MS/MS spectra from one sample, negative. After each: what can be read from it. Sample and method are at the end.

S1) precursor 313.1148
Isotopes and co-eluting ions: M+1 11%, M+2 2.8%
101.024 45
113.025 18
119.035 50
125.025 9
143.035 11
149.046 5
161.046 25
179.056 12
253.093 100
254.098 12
Ion C11H21O10-, likely [M+CH3COO]- of C9H18O8; structure open. Confidence 0.97. Retention time: 0.4 min.
Candidates for C9H18O8 [M+CH3COO]-, with the chance of each: 3-(2,3-dihydroxypropoxy)-6-(hydroxymethyl)oxane-2,4,5-triol, OCC(O)COC1C(O)OC(CO)C(O)C1O, p=0.19 | OCC(O)COC1OC(CO)C(O)C(O)C1O, p=0.12 | 2-(alpha-galactosyl)glycerol, OCC(CO)OC1OC(CO)C(O)C(O)C1O, p=0.09 | 6-(2,3-dihydroxypropoxymethyl)oxane-2,3,4,5-tetrol, OCC(O)COCC1OC(O)C(O)C(O)C1O, p=0.03 | something else, p=0.57
Peaks: 101.024 C4H5O3- | 113.025 C5H5O3- | 119.035 C4H7O4- (C7H14O6 lost) | 125.025 C6H5O3- (C5H16O7 lost) | 143.035 C6H7O4- (C5H14O6 lost) | 149.046 C5H9O5- (C6H12O5 lost) | 161.046 C6H9O5- (C5H12O5 lost) | 179.056 C6H11O6- (C5H10O4 lost) | 253.093 C9H17O8- (C2H4O2 lost)

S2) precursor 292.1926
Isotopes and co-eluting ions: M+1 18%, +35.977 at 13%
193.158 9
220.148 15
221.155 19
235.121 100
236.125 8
Ion C17H26NO3-, likely [M-H]- of C17H27NO3; structure open. Confidence 0.98. Retention time: 6.3 min.
Peaks: 221.155 C14H21O2- (C3H5NO lost) | 235.121 C13H17NO3-•

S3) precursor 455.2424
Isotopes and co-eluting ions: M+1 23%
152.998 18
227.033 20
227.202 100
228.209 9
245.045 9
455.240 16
The ion is C20H40O9P-. Class: Glycerophospholipids. Confidence 1.00. Retention time: 6.6 min.
Peaks: 227.033 C6H12O7P- | 227.202 C14H27O2- | 455.240 C20H40O9P- precursor

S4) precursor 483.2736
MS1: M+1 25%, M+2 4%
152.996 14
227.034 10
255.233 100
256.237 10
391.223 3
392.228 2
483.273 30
[M-H]- of LPG 16:0, C22H45O9P (rule-based lipid annotation). Branching and the place of the chain on the backbone are not determined. Retention time: 7.2 min.
Peaks: 152.996 C3H6O5P- | 255.233 C16H31O2- | 483.273 C22H44O9P- precursor

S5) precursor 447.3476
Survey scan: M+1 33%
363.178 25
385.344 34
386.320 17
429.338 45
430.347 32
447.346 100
The ion is C28H47O4-. Confidence 0.99. Retention time: 8.9 min.
Peaks: 386.320 C26H42O2-• | 429.338 C28H45O3- (H2O lost) | 430.347 C28H46O3-• | 447.346 C28H47O4- precursor

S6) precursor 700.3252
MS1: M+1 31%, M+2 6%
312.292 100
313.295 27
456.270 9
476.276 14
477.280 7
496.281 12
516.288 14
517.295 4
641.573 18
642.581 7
Level 4: C37H44FN7O6 | [M-H]-. Retention time: 9.9 min.

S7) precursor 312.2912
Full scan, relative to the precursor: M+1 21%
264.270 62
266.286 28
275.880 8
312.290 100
The ion is C19H38NO2-. Confidence 0.99. Retention time: 10.9 min.
Peaks: 264.270 C18H34N- (CH4O2 lost) | 266.286 C18H36N- (CH2O2 lost) | 312.290 C19H38NO2- precursor

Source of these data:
Source: Asparagopsis taxiformis
Acquired on: Bruker timsTOF
This injection: sampling year: 2022; material: gametophyte thalli; time: Summer; site: Bat galim; chromatography: Reversed phase; Phenomenex Kinetex C18 (50 x 2.1mm,1.7um); sample source: sample
Project: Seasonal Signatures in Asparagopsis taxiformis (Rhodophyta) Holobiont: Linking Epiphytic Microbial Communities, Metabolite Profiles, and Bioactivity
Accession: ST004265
